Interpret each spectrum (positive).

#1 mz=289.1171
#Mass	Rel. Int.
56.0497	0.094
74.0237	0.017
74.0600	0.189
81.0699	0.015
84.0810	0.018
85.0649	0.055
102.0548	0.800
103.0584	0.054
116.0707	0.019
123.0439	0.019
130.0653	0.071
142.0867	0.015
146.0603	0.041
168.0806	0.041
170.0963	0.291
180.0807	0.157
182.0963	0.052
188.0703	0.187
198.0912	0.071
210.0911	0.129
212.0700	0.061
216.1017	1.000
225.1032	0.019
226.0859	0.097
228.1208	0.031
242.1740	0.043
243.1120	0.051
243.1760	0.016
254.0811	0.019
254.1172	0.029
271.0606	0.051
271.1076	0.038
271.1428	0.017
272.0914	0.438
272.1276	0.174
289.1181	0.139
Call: Composition C15H17N2O4+; not identified further. Likely class: Harmala alkaloids. Confidence 1.00. It comes off at 3.2 min.
Peak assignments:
- 289.1181 = precursor
- 272.0914 = C15H14NO4+ (loss of NH3)
- 243.1120 = C14H15N2O2+ (loss of CH2O2)
- 226.0859 = C14H12NO2+ (loss of CH5NO2)
- 216.1017 = C13H14NO2+ (loss of C2H3NO2)
- 212.0700 = C13H10NO2+ (loss of C2H7NO2)
- 210.0911 = C14H12NO+ (loss of CH5NO3)
- 198.0912 = C13H12NO+ (loss of C2H5NO3)
- 188.0703 = C11H10NO2+
- 182.0963 = C13H12N+
- 180.0807 = C13H10N+
- 170.0963 = C12H12N+
- 168.0806 = C12H10N+
- 146.0603 = C9H8NO+
- 130.0653 = C9H8N+
- 102.0548 = C4H8NO2+
- 85.0649 = C5H9O+
- 74.0600 = C3H8NO+
- 56.0497 = C3H6N+

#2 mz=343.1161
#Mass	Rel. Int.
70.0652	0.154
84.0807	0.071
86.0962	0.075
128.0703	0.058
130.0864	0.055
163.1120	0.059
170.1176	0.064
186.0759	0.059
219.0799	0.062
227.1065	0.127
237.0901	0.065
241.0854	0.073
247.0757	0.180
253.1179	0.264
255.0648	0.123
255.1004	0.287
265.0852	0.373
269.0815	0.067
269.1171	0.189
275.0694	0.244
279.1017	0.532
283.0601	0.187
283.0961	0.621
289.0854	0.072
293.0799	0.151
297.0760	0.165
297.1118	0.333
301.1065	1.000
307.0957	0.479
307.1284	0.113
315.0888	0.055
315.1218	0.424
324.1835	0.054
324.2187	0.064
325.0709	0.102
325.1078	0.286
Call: Level 4: C19H19O6+. It comes off at 3.2 min.
Peak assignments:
- 325.1078 = C19H17O5+ (loss of H2O)
- 315.1218 = C18H19O5+ (loss of CO)
- 307.0957 = C19H15O4+ (loss of 2 H2O)
- 301.1065 = C17H17O5+ (loss of C2H2O)
- 297.1118 = C18H17O4+ (loss of CH2O2)
- 297.0760 = C17H13O5+ (loss of C2H6O)
- 293.0799 = C18H13O4+ (loss of CH6O2)
- 289.0854 = C19H13O3+ (loss of 3 H2O)
- 283.0961 = C17H15O4+ (loss of C2H4O2)
- 283.0601 = C16H11O5+ (loss of C3H8O)
- 279.1017 = C18H15O3+ (loss of CH2O2 + H2O)
- 275.0694 = C18H11O3+ (loss of CH8O3)
- 269.1171 = C17H17O3+ (loss of C2H2O3)
- 269.0815 = C16H13O4+ (loss of C3H6O2)
- 265.0852 = C17H13O3+ (loss of C2H6O3)
- 255.1004 = C16H15O3+ (loss of C3H4O3)
- 255.0648 = C15H11O4+ (loss of C4H8O2)
- 247.0757 = C17H11O2+ (loss of C2H8O4)
- 241.0854 = C15H13O3+
- 237.0901 = C16H13O2+
- 227.1065 = C15H15O2+
- 219.0799 = C16H11O+
- 163.1120 = C11H15O+

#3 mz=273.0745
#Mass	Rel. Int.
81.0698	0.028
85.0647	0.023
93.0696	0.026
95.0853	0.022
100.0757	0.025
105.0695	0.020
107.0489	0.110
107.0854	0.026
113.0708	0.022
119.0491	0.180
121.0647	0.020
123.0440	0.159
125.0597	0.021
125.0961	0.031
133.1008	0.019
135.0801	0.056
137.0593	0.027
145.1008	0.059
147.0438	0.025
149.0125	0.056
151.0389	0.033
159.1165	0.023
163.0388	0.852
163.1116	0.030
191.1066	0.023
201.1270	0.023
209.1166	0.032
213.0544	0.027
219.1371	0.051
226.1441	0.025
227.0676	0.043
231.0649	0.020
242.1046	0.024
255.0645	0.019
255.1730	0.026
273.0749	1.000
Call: Composition C15H13O5+; not identified further. Confidence 1.00. It comes off at 3.4 min.
Peak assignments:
- 273.0749 = precursor
- 163.0388 = C9H7O3+
- 123.0440 = C7H7O2+
- 119.0491 = C8H7O+
- 107.0489 = C7H7O+

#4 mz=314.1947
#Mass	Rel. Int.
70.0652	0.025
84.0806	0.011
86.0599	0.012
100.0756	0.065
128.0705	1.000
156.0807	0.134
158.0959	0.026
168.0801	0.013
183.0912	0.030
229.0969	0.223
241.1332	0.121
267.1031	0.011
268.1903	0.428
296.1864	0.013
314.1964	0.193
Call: Ion formula probably C16H28NO5+. Confidence 0.54. It comes off at 3.3 min.
Peak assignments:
- 314.1964 = precursor
- 268.1903 = C15H26NO3+ (loss of CH2O2)
- 156.0807 = C11H10N+
- 128.0705 = C6H10NO2+
- 100.0756 = C5H10NO+

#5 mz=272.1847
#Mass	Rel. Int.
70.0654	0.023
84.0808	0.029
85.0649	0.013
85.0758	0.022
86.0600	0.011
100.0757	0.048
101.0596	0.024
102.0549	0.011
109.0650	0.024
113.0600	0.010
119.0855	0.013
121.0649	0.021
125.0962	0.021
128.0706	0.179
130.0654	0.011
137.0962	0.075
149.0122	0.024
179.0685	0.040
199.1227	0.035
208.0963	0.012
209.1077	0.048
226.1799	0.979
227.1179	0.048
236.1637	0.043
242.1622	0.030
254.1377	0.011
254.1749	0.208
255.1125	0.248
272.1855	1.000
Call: C14H26NO4+; most likely C14H25NO4 as [M+H]+. No structure assigned. Likely class: Carboxylic acids and derivatives. Confidence 0.86. It comes off at 3.1 min.
Peak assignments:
- 272.1855 = precursor
- 254.1749 = C14H24NO3+ (loss of H2O)
- 236.1637 = C14H22NO2+ (loss of 2 H2O)
- 226.1799 = C13H24NO2+ (loss of CH2O2)
- 137.0962 = C9H13O+
- 128.0706 = C6H10NO2+
- 100.0757 = C5H10NO+

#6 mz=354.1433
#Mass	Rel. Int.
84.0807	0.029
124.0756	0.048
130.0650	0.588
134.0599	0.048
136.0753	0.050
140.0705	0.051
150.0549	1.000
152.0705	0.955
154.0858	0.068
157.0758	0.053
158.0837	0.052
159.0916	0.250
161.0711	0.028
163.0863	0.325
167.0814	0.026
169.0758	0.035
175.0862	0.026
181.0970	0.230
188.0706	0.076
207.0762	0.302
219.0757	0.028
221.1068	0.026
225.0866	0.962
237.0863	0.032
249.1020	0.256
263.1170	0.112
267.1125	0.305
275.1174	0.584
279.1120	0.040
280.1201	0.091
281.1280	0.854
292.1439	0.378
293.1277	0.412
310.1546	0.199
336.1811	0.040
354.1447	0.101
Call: C19H20N3O4+; most likely C19H19N3O4 as [M+H]+. No structure assigned. Confidence 0.86. It comes off at 3.2 min.
Possible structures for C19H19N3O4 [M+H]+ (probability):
- 0.46 Cc1ncc(CO)c(C2NC(C(=O)O)Cc3c2[nH]c2ccccc32)c1O
- 0.09 Cc1ncc(CO)c(C=NC(Cc2c[nH]c3ccccc23)C(=O)O)c1O
- 0.03 O=C(O)C1=CC(=CC=NC(Cc2c[nH]c3ccccc23)C(=O)O)CCN1
- 0.42 not listed
Peak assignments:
- 354.1447 = precursor
- 310.1546 = C18H20N3O2+ (loss of CO2)
- 293.1277 = C18H17N2O2+ (loss of CH3NO2)
- 292.1439 = C18H18N3O+ (loss of CH2O3)
- 281.1280 = C17H17N2O2+ (loss of C2H3NO2)
- 275.1174 = C18H15N2O+ (loss of CH5NO3)
- 267.1125 = C16H15N2O2+ (loss of C3H5NO2)
- 263.1170 = C17H15N2O+ (loss of C2H5NO3)
- 249.1020 = C16H13N2O+
- 225.0866 = C10H13N2O4+
- 207.0762 = C10H11N2O3+
- 188.0706 = C11H10NO2+
- 181.0970 = C9H13N2O2+
- 163.0863 = C9H11N2O+
- 159.0916 = C10H11N2+
- 157.0758 = C10H9N2+
- 154.0858 = C8H12NO2+
- 152.0705 = C8H10NO2+
- 150.0549 = C8H8NO2+
- 140.0705 = C7H10NO2+
- 136.0753 = C8H10NO+
- 134.0599 = C8H8NO+
- 130.0650 = C9H8N+
- 124.0756 = C7H10NO+

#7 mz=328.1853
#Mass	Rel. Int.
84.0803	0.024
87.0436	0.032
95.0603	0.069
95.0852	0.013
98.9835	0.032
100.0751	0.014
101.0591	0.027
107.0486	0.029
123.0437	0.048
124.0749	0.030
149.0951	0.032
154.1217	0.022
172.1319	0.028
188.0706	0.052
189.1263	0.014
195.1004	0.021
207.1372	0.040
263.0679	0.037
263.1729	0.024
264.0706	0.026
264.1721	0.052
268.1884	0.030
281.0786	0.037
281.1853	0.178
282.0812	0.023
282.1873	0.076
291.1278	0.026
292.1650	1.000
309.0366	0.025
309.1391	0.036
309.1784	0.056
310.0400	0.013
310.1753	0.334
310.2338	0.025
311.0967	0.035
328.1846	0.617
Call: Ion formula probably C15H26N3O5+. Confidence 0.83. It comes off at 3.2 min.
Peak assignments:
- 328.1846 = precursor
- 310.1753 = C15H24N3O4+ (loss of H2O)
- 292.1650 = C15H22N3O3+ (loss of 2 H2O)
- 123.0437 = C7H7O2+
- 95.0603 = C5H7N2+

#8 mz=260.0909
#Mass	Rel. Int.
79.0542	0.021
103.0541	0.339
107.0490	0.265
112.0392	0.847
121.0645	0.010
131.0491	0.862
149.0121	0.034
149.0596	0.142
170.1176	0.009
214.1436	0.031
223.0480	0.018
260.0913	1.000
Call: Composition C14H14NO4+; not identified further. Confidence 0.98. It comes off at 3.2 min.
Peak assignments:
- 260.0913 = precursor
- 149.0596 = C9H9O2+
- 131.0491 = C9H7O+
- 112.0392 = C5H6NO2+
- 107.0490 = C7H7O+
- 103.0541 = C8H7+

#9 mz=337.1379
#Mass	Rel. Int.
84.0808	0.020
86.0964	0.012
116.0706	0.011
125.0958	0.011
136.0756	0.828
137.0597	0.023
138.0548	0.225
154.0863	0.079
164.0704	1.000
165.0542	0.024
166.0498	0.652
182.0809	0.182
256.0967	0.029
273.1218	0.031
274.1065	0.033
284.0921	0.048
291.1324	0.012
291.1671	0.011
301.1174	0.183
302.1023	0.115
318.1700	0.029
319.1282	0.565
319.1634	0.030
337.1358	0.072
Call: Composition C16H21N2O6+; not identified further. Confidence 0.98. It comes off at 3.2 min.
Peak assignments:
- 337.1358 = precursor
- 319.1282 = C16H19N2O5+ (loss of H2O)
- 302.1023 = C16H16NO5+ (loss of H2O + NH3)
- 301.1174 = C16H17N2O4+ (loss of 2 H2O)
- 284.0921 = C16H14NO4+ (loss of 2 H2O + NH3)
- 182.0809 = C9H12NO3+
- 166.0498 = C8H8NO3+
- 164.0704 = C9H10NO2+
- 154.0863 = C8H12NO2+
- 138.0548 = C7H8NO2+
- 136.0756 = C8H10NO+

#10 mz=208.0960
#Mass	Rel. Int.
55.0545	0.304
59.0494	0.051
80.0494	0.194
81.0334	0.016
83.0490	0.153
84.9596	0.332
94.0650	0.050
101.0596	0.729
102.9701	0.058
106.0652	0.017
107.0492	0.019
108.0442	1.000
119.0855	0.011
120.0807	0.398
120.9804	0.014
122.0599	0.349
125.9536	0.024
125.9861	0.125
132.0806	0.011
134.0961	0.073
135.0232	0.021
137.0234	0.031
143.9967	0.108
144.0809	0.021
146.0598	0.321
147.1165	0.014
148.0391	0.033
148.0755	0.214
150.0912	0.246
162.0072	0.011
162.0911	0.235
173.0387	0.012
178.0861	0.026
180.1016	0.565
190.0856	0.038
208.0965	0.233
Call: Composition C11H14NO3+; not identified further. Confidence 0.99. It comes off at 3.4 min.
Peak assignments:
- 208.0965 = precursor
- 180.1016 = C10H14NO2+ (loss of CO)
- 162.0911 = C10H12NO+ (loss of CH2O2)
- 150.0912 = C9H12NO+ (loss of C2H2O2)
- 148.0755 = C9H10NO+ (loss of C2H4O2)
- 146.0598 = C9H8NO+ (loss of C2H6O2)
- 134.0961 = C9H12N+ (loss of C2H2O3)
- 122.0599 = C7H8NO+ (loss of C4H6O2)
- 120.0807 = C8H10N+ (loss of C3H4O3)
- 108.0442 = C6H6NO+
- 101.0596 = C5H9O2+
- 94.0650 = C6H8N+
- 83.0490 = C5H7O+
- 80.0494 = C5H6N+
- 59.0494 = C3H7O+
- 55.0545 = C4H7+

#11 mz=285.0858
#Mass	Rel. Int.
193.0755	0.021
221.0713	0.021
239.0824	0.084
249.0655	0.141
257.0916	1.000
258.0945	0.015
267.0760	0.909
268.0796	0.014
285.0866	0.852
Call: Composition C15H13N2O4+; not identified further. Confidence 1.00. It comes off at 3.3 min.
Peak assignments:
- 285.0866 = precursor
- 267.0760 = C15H11N2O3+ (loss of H2O)
- 257.0916 = C14H13N2O3+ (loss of CO)
- 249.0655 = C15H9N2O2+ (loss of 2 H2O)
- 239.0824 = C14H11N2O2+ (loss of CH2O2)

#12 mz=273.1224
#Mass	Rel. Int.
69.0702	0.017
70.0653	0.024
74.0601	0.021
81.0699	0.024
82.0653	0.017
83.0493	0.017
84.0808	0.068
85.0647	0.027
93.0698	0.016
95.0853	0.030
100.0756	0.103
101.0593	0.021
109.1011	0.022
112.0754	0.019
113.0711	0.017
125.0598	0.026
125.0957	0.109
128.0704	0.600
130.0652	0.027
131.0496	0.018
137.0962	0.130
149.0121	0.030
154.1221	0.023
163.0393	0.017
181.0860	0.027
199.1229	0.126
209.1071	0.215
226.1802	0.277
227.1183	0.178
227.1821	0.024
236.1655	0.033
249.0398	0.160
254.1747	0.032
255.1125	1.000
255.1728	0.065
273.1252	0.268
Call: C15H17N2O3+; most likely C15H16N2O3 as [M+H]+. No structure assigned. Confidence 0.96. It comes off at 3.2 min.
Peak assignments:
- 273.1252 = precursor
- 255.1125 = C15H15N2O2+ (loss of H2O)
- 227.1183 = C14H15N2O+ (loss of CH2O2)
- 209.1071 = C14H13N2+ (loss of CH2O2 + H2O)
- 199.1229 = C13H15N2+ (loss of C2H2O3)
- 137.0962 = C9H13O+
- 128.0704 = C6H10NO2+
- 125.0957 = C8H13O+
- 100.0756 = C5H10NO+
- 84.0808 = C5H10N+

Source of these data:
Sample origin: Capra hircus
Mass spectrometer: Q Exactive
Preparation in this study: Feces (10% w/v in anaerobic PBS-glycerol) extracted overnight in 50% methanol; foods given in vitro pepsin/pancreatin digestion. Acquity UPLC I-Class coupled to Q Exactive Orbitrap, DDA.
Material: feces
Extract: 50% methanol
Method: LC-MS/MS, Q Exactive, DDA
Dataset: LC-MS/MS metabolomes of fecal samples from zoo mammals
